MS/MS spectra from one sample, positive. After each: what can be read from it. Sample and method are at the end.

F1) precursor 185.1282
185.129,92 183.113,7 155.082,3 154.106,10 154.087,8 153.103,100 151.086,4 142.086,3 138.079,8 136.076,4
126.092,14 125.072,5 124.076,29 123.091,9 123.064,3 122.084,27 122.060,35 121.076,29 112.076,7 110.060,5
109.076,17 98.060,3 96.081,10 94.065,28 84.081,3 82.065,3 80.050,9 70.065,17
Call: Ion formula C9H17N2O2+; adduct and structure open. tR 2.6 min.
Annotated peaks: m/z 185.129 C9H17N2O2+ (precursor) | m/z 154.087 C8H12NO2+ (CH5N lost) | m/z 153.103 C8H13N2O+ (CH4O lost) | m/z 151.086 C8H11N2O+ (CH6O lost) | m/z 126.092 C7H12NO+ (C2H5NO lost) | m/z 125.072 C6H9N2O+ (C3H8O lost) | m/z 124.076 C7H10NO+ (C2H7NO lost) | m/z 123.091 C7H11N2+ (C2H6O2 lost) | m/z 122.084 C7H10N2+• | m/z 122.060 C7H8NO+ (C2H9NO lost) | m/z 121.076 C7H9N2+ (C2H8O2 lost) | m/z 112.076 C6H10NO+ (C3H7NO lost) | m/z 110.060 C6H8NO+ (C3H9NO lost) | m/z 109.076 C6H9N2+ (C3H8O2 lost) | m/z 96.081 C6H10N+ (C3H7NO2 lost) | m/z 94.065 C6H8N+ (C3H9NO2 lost) | m/z 80.050 C5H6N+ | m/z 70.065 C4H8N+

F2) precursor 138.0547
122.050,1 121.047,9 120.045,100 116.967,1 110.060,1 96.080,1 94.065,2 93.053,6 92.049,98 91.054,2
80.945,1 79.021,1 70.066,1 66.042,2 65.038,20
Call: Ion formula C7H8NO2+; adduct and structure open. Likely class: Benzene and substituted derivatives. tR 3.5 min.
Annotated peaks: m/z 120.045 C7H6NO+ (H2O lost) | m/z 92.049 C6H6N+ (CH2O2 lost) | m/z 65.038 C5H5+ (C2H3NO2 lost)

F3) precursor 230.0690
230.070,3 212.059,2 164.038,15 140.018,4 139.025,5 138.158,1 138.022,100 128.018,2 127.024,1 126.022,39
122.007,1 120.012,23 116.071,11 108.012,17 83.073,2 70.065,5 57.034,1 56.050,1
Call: TES, C6H15NO6S, [M+H]+, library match (level 2). SMILES O=S(=O)(O)CCNC(CO)(CO)CO. Compound class: Organic acids and derivatives > Organic sulfonic acids and derivatives. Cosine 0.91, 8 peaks. tR 2.4 min.
Annotated peaks: m/z 230.070 C6H16NO6S+ (precursor) | m/z 212.059 C6H14NO5S+ (H2O lost) | m/z 164.038 C5H10NO3S+ (CH6O3 lost) | m/z 138.022 C3H8NO3S+ (C3H8O3 lost) | m/z 126.022 C2H8NO3S+ | m/z 120.012 C3H6NO2S+ | m/z 108.012 C2H6NO2S+ | m/z 57.034 C3H5O+ | m/z 56.050 C3H6N+

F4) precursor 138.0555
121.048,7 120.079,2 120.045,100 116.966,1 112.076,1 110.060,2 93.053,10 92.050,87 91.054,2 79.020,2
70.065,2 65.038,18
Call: Ion formula C7H8NO2+; adduct and structure open. Likely class: Benzene and substituted derivatives. tR 3.4 min.
Annotated peaks: m/z 120.045 C7H6NO+ (H2O lost) | m/z 92.050 C6H6N+ (CH2O2 lost) | m/z 65.038 C5H5+ (C2H3NO2 lost)

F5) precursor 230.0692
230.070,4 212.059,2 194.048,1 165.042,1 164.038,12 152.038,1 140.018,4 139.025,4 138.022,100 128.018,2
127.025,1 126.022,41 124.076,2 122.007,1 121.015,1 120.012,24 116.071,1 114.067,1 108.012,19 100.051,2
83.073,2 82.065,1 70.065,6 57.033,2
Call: [M+H]+, C6H15NO6S, O=S(=O)(O)CCNC(CO)(CO)CO, TES [level 2]. Belongs to Organic sulfonic acids and derivatives. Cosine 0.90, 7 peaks. tR 2.3 min.
Annotated peaks: m/z 230.070 C6H16NO6S+ (precursor) | m/z 212.059 C6H14NO5S+ (H2O lost) | m/z 194.048 C6H12NO4S+ (2 H2O lost) | m/z 164.038 C5H10NO3S+ (CH6O3 lost) | m/z 138.022 C3H8NO3S+ (C3H8O3 lost) | m/z 126.022 C2H8NO3S+ | m/z 120.012 C3H6NO2S+ | m/z 108.012 C2H6NO2S+ | m/z 57.033 C3H5O+

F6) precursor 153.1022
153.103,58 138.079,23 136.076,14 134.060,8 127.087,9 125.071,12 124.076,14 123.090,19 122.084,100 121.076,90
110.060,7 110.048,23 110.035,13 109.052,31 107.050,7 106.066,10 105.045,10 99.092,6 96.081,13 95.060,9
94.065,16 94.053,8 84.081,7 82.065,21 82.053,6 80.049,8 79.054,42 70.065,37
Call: Ion formula C8H13N2O+; adduct and structure open. tR 3.7 min.
Annotated peaks: m/z 153.103 C8H13N2O+ (precursor) | m/z 138.079 C7H10N2O+• | m/z 136.076 C8H10NO+ (NH3 lost) | m/z 127.087 C6H11N2O+ (C2H2 lost) | m/z 125.071 C6H9N2O+ (C2H4 lost) | m/z 124.076 C7H10NO+ (CH3N lost) | m/z 122.084 C7H10N2+• | m/z 121.076 C7H9N2+ (CH4O lost) | m/z 110.060 C6H8NO+ (C2H5N lost) | m/z 110.048 C5H6N2O+• | m/z 109.052 C6H7NO+• | m/z 107.050 C7H7O+ (CH6N2 lost) | m/z 106.066 C7H8N+ (CH5NO lost) | m/z 105.045 C6H5N2+ (C2H8O lost) | m/z 99.092 C5H11N2+ (C3H2O lost) | m/z 96.081 C6H10N+ (C2H3NO lost) | m/z 95.060 C5H7N2+ (C3H6O lost) | m/z 94.065 C6H8N+ (C2H5NO lost) | m/z 84.081 C5H10N+ (C3H3NO lost) | m/z 82.065 C5H8N+ (C3H5NO lost) | m/z 80.049 C5H6N+ (C3H7NO lost) | m/z 79.054 C6H7+ (C2H6N2O lost) | m/z 70.065 C4H8N+ (C4H5NO lost)

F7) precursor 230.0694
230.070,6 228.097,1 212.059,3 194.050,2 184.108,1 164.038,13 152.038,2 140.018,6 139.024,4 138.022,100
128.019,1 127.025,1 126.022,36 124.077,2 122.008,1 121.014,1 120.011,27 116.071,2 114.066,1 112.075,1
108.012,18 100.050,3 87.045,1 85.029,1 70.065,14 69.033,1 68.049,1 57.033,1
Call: C6H15NO6S, seen as [M+H]+. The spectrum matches TES, C(CS(=O)(=O)O)NC(CO)(CO)CO (MSI level 2). Class: Organic sulfonic acids and derivatives. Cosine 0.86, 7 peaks. tR 2.3 min.
Annotated peaks: m/z 230.070 C6H16NO6S+ (precursor) | m/z 212.059 C6H14NO5S+ (H2O lost) | m/z 164.038 C5H10NO3S+ (CH6O3 lost) | m/z 138.022 C3H8NO3S+ (C3H8O3 lost) | m/z 126.022 C2H8NO3S+ | m/z 120.011 C3H6NO2S+ | m/z 108.012 C2H6NO2S+ | m/z 57.033 C3H5O+

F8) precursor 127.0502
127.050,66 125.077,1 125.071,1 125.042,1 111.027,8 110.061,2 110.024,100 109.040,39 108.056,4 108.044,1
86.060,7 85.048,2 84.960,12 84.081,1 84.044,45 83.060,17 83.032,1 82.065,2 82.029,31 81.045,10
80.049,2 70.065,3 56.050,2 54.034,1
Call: Likely formula C5H6N2O2 ([M+H]+, ion C5H7N2O2+). Likely class: Diazines. tR 3.8 min.
Annotated peaks: m/z 127.050 C5H7N2O2+ (precursor) | m/z 110.024 C5H4NO2+ (NH3 lost) | m/z 109.040 C5H5N2O+ (H2O lost) | m/z 84.044 C4H6NO+ (HNCO lost) | m/z 83.060 C4H7N2+ (CO2 lost) | m/z 82.029 C4H4NO+ (CH3NO lost) | m/z 81.045 C4H5N2+ (CH2O2 lost)
Candidates for C5H6N2O2 [M+H]+, with the chance of each: Thymine, Cc1cnc(O)nc1O (0.34) | 6-hydroxy-5-methyl-1H-pyrazin-2-one, Cc1ncc(=O)[nH]c1O (0.04) | other (0.62)

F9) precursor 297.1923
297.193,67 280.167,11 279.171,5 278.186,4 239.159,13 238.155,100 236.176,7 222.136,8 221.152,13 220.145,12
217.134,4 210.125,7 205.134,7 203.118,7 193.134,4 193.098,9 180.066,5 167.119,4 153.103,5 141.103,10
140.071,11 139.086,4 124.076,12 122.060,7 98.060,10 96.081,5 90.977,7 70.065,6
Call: Level 4: C14H24N4O3 | [M+H]+. tR 2.2 min.
Annotated peaks: m/z 297.193 C14H25N4O3+ (precursor) | m/z 280.167 C14H22N3O3+ (NH3 lost) | m/z 238.155 C12H20N3O2+ (C2H5NO lost) | m/z 236.176 C13H22N3O+ (CH3NO2 lost) | m/z 221.152 C12H19N3O+• | m/z 220.145 C12H18N3O+ (C2H7NO2 lost) | m/z 217.134 C13H17N2O+ (CH8N2O2 lost) | m/z 210.125 C10H16N3O2+ (C4H9NO lost) | m/z 205.134 C12H17N2O+ (C2H8N2O2 lost) | m/z 203.118 C12H15N2O+ (C2H10N2O2 lost) | m/z 193.098 C10H13N2O2+ | m/z 180.066 C9H10NO3+ | m/z 167.119 C9H15N2O+ | m/z 153.103 C8H13N2O+ | m/z 141.103 C7H13N2O+ | m/z 140.071 C7H10NO2+ | m/z 139.086 C7H11N2O+ | m/z 124.076 C7H10NO+ | m/z 122.060 C7H8NO+ | m/z 98.060 C5H8NO+ | m/z 96.081 C6H10N+ | m/z 70.065 C4H8N+

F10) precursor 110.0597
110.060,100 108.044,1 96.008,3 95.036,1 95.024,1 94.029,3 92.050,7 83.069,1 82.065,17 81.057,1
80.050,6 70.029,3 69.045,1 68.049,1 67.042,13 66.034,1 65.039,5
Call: Likely formula C6H7NO ([M+H]+, ion C6H8NO+). Likely class: Pyridines and derivatives. tR 3.7 min.
Annotated peaks: m/z 110.060 C6H8NO+ (precursor) | m/z 94.029 C5H4NO+ (CH4 lost) | m/z 92.050 C6H6N+ (H2O lost) | m/z 82.065 C5H8N+ (CO lost) | m/z 80.050 C5H6N+ (CH2O lost) | m/z 70.029 C3H4NO+ (C3H4 lost) | m/z 68.049 C4H6N+ (C2H2O lost) | m/z 65.039 C5H5+ (CH3NO lost)
Candidates for C6H7NO [M+H]+, with the chance of each: 3-Hydroxy-2-methylpyridine, Cc1ncccc1O (0.16) | 6-Methyl-3-hydroxypyridine, Cc1ccc(O)cn1 (0.04) | other (0.80)

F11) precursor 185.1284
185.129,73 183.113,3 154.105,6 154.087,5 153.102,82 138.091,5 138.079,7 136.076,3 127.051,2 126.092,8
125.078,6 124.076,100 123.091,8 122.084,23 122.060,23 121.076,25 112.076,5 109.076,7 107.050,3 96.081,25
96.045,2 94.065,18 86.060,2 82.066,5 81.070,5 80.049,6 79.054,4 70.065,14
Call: Ion formula C9H17N2O2+; adduct and structure open. tR 2.7 min.
Annotated peaks: m/z 185.129 C9H17N2O2+ (precursor) | m/z 154.087 C8H12NO2+ (CH5N lost) | m/z 153.102 C8H13N2O+ (CH4O lost) | m/z 138.091 C8H12NO+ (CH5NO lost) | m/z 126.092 C7H12NO+ (C2H5NO lost) | m/z 124.076 C7H10NO+ (C2H7NO lost) | m/z 123.091 C7H11N2+ (C2H6O2 lost) | m/z 122.084 C7H10N2+• | m/z 122.060 C7H8NO+ (C2H9NO lost) | m/z 121.076 C7H9N2+ (C2H8O2 lost) | m/z 112.076 C6H10NO+ (C3H7NO lost) | m/z 109.076 C6H9N2+ (C3H8O2 lost) | m/z 96.081 C6H10N+ (C3H7NO2 lost) | m/z 94.065 C6H8N+ (C3H9NO2 lost) | m/z 82.066 C5H8N+ | m/z 81.070 C6H9+ | m/z 80.049 C5H6N+ | m/z 70.065 C4H8N+

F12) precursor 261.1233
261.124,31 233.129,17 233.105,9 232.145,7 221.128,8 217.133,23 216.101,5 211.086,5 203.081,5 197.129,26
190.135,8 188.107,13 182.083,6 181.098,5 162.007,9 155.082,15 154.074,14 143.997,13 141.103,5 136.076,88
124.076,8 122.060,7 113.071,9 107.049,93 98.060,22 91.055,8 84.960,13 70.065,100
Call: Formula C14H16N2O3, ion [M+H]+. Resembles cyclo(tyrosyl-prolyl) (C1CC2C(O)=NC(Cc3ccc(O)cc3)C(=O)N2C1) but not peak for peak; possibly an isomer. Class: Carboxylic acids and derivatives. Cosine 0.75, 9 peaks. tR 3.0 min.
Annotated peaks: m/z 261.124 C14H17N2O3+ (precursor) | m/z 233.129 C13H17N2O2+ (CO lost) | m/z 188.107 C12H14NO+ (C2H3NO2 lost) | m/z 155.082 C7H11N2O2+ | m/z 154.074 C7H10N2O2+• | m/z 136.076 C8H10NO+ | m/z 113.071 C5H9N2O+ | m/z 107.049 C7H7O+ | m/z 98.060 C5H8NO+ | m/z 70.065 C4H8N+

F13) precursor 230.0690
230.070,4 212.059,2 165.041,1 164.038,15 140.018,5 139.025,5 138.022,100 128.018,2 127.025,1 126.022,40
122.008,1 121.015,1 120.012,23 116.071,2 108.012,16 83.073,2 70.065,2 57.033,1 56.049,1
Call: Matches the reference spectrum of TES. Formula C6H15NO6S, ion [M+H]+, structure O=S(=O)(O)CCNC(CO)(CO)CO. Compound class: Organic sulfonic acids and derivatives. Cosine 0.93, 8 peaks. tR 2.3 min.
Annotated peaks: m/z 230.070 C6H16NO6S+ (precursor) | m/z 212.059 C6H14NO5S+ (H2O lost) | m/z 164.038 C5H10NO3S+ (CH6O3 lost) | m/z 138.022 C3H8NO3S+ (C3H8O3 lost) | m/z 126.022 C2H8NO3S+ | m/z 120.012 C3H6NO2S+ | m/z 108.012 C2H6NO2S+ | m/z 57.033 C3H5O+ | m/z 56.049 C3H6N+

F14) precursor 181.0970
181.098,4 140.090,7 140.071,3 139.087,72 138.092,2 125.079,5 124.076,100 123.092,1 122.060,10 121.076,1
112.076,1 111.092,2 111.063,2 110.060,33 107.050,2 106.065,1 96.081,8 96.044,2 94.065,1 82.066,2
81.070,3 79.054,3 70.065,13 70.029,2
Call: Ion formula C9H13N2O2+; adduct and structure open. tR 2.8 min.
Annotated peaks: m/z 181.098 C9H13N2O2+ (precursor) | m/z 139.087 C7H11N2O+ (C2H2O lost) | m/z 124.076 C7H10NO+ (C2H3NO lost) | m/z 122.060 C7H8NO+ (C2H5NO lost) | m/z 110.060 C6H8NO+ (C3H5NO lost) | m/z 96.081 C6H10N+ (C3H3NO2 lost) | m/z 70.065 C4H8N+

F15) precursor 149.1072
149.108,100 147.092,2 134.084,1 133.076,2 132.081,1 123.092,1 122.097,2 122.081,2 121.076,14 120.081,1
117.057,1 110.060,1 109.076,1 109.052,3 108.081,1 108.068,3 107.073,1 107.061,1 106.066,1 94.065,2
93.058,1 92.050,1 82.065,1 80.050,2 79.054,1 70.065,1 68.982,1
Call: Likely formula C9H12N2 ([M+H]+, ion C9H13N2+). tR 2.7 min.
Annotated peaks: m/z 149.108 C9H13N2+ (precursor) | m/z 134.084 C8H10N2+• | m/z 133.076 C8H9N2+ (CH4 lost) | m/z 132.081 C9H10N+ (NH3 lost) | m/z 123.092 C7H11N2+ (C2H2 lost) | m/z 122.097 C8H12N+ (HCN lost) | m/z 121.076 C7H9N2+ (C2H4 lost) | m/z 120.081 C8H10N+ (CH3N lost) | m/z 109.076 C6H9N2+ (C3H4 lost) | m/z 108.081 C7H10N+ (C2H3N lost) | m/z 108.068 C6H8N2+• | m/z 107.061 C6H7N2+ (C3H6 lost) | m/z 106.066 C7H8N+ (C2H5N lost) | m/z 94.065 C6H8N+ (C3H5N lost) | m/z 92.050 C6H6N+ (C3H7N lost) | m/z 82.065 C5H8N+ (C4H5N lost) | m/z 80.050 C5H6N+ (C4H7N lost) | m/z 79.054 C6H7+ (C3H6N2 lost) | m/z 70.065 C4H8N+ (C5H5N lost)

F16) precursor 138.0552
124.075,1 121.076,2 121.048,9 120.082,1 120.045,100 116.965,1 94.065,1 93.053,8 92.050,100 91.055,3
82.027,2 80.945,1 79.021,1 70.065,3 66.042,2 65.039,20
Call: Ion formula C7H8NO2+; adduct and structure open. tR 3.5 min.
Annotated peaks: m/z 120.045 C7H6NO+ (H2O lost) | m/z 92.050 C6H6N+ (CH2O2 lost) | m/z 65.039 C5H5+ (C2H3NO2 lost)

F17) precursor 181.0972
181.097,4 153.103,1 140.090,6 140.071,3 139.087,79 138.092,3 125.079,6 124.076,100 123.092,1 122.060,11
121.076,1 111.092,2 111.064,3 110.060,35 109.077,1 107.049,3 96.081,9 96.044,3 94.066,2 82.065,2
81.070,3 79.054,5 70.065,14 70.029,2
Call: Ion formula C9H13N2O2+; adduct and structure open. tR 2.8 min.
Annotated peaks: m/z 181.097 C9H13N2O2+ (precursor) | m/z 139.087 C7H11N2O+ (C2H2O lost) | m/z 124.076 C7H10NO+ (C2H3NO lost) | m/z 122.060 C7H8NO+ (C2H5NO lost) | m/z 110.060 C6H8NO+ (C3H5NO lost) | m/z 96.081 C6H10N+ (C3H3NO2 lost) | m/z 79.054 C6H7+ | m/z 70.065 C4H8N+

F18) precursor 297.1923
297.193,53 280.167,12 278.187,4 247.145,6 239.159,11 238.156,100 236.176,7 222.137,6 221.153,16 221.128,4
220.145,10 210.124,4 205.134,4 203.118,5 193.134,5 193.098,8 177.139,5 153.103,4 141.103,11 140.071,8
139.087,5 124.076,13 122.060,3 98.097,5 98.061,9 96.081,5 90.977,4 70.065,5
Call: Formula C14H24N4O3 ([M+H]+), rings plus double bonds: 5. No structure assigned. tR 2.2 min.
Annotated peaks: m/z 297.193 C14H25N4O3+ (precursor) | m/z 280.167 C14H22N3O3+ (NH3 lost) | m/z 238.156 C12H20N3O2+ (C2H5NO lost) | m/z 236.176 C13H22N3O+ (CH3NO2 lost) | m/z 221.153 C12H19N3O+• | m/z 221.128 C12H17N2O2+ (C2H8N2O lost) | m/z 220.145 C12H18N3O+ (C2H7NO2 lost) | m/z 210.124 C10H16N3O2+ (C4H9NO lost) | m/z 205.134 C12H17N2O+ (C2H8N2O2 lost) | m/z 203.118 C12H15N2O+ (C2H10N2O2 lost) | m/z 193.134 C11H17N2O+ | m/z 193.098 C10H13N2O2+ | m/z 177.139 C11H17N2+ | m/z 141.103 C7H13N2O+ | m/z 140.071 C7H10NO2+ | m/z 139.087 C7H11N2O+ | m/z 124.076 C7H10NO+ | m/z 98.097 C6H12N+ | m/z 98.061 C5H8NO+ | m/z 96.081 C6H10N+ | m/z 70.065 C4H8N+

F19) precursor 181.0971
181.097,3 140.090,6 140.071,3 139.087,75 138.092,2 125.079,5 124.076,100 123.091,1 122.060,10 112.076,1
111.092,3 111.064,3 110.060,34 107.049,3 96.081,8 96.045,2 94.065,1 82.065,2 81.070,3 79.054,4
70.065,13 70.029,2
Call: Ion formula C9H13N2O2+; adduct and structure open. tR 2.8 min.
Annotated peaks: m/z 181.097 C9H13N2O2+ (precursor) | m/z 139.087 C7H11N2O+ (C2H2O lost) | m/z 124.076 C7H10NO+ (C2H3NO lost) | m/z 122.060 C7H8NO+ (C2H5NO lost) | m/z 110.060 C6H8NO+ (C3H5NO lost) | m/z 96.081 C6H10N+ (C3H3NO2 lost) | m/z 70.065 C4H8N+

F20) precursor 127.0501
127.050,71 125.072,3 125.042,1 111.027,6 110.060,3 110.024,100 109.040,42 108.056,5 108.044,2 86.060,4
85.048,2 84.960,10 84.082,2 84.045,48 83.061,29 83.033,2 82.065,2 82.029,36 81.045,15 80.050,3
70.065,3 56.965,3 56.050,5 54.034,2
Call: Likely formula C5H6N2O2 ([M+H]+, ion C5H7N2O2+). tR 3.7 min.
Annotated peaks: m/z 127.050 C5H7N2O2+ (precursor) | m/z 110.024 C5H4NO2+ (NH3 lost) | m/z 109.040 C5H5N2O+ (H2O lost) | m/z 84.045 C4H6NO+ (HNCO lost) | m/z 83.061 C4H7N2+ (CO2 lost) | m/z 82.029 C4H4NO+ (CH3NO lost) | m/z 81.045 C4H5N2+ (CH2O2 lost) | m/z 56.050 C3H6N+ (C2HNO2 lost)
Candidates for C5H6N2O2 [M+H]+, with the chance of each: Thymine, Cc1cnc(O)nc1O (0.34) | 6-hydroxy-5-methyl-1H-pyrazin-2-one, Cc1ncc(=O)[nH]c1O (0.04) | other (0.62)

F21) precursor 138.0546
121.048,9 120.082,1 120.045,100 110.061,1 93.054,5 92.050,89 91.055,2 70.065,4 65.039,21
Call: Ion formula C7H8NO2+; adduct and structure open. Likely class: Benzene and substituted derivatives. tR 3.5 min.
Annotated peaks: m/z 120.045 C7H6NO+ (H2O lost) | m/z 92.050 C6H6N+ (CH2O2 lost) | m/z 65.039 C5H5+ (C2H3NO2 lost)

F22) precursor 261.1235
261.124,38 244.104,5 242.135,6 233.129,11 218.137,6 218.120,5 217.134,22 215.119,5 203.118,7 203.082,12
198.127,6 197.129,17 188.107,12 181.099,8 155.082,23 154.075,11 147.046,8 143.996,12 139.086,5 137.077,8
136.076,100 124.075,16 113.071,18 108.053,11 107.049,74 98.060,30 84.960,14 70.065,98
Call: Tentative: cyclo(tyrosyl-prolyl) (C14H16N2O3, [M+H]+), O=C1C(Cc2ccc(O)cc2)N=C(O)C2CCCN12, or a close isomer. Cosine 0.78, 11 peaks. tR 3.0 min.
Annotated peaks: m/z 261.124 C14H17N2O3+ (precursor) | m/z 233.129 C13H17N2O2+ (CO lost) | m/z 188.107 C12H14NO+ (C2H3NO2 lost) | m/z 155.082 C7H11N2O2+ | m/z 136.076 C8H10NO+ | m/z 113.071 C5H9N2O+ | m/z 107.049 C7H7O+ | m/z 98.060 C5H8NO+ | m/z 70.065 C4H8N+

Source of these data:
Source: Streptomyces
MS platform: maXis
Preparation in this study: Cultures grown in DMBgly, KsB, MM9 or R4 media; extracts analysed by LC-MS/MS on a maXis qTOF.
Medium: R4
Strain: SW4
Title: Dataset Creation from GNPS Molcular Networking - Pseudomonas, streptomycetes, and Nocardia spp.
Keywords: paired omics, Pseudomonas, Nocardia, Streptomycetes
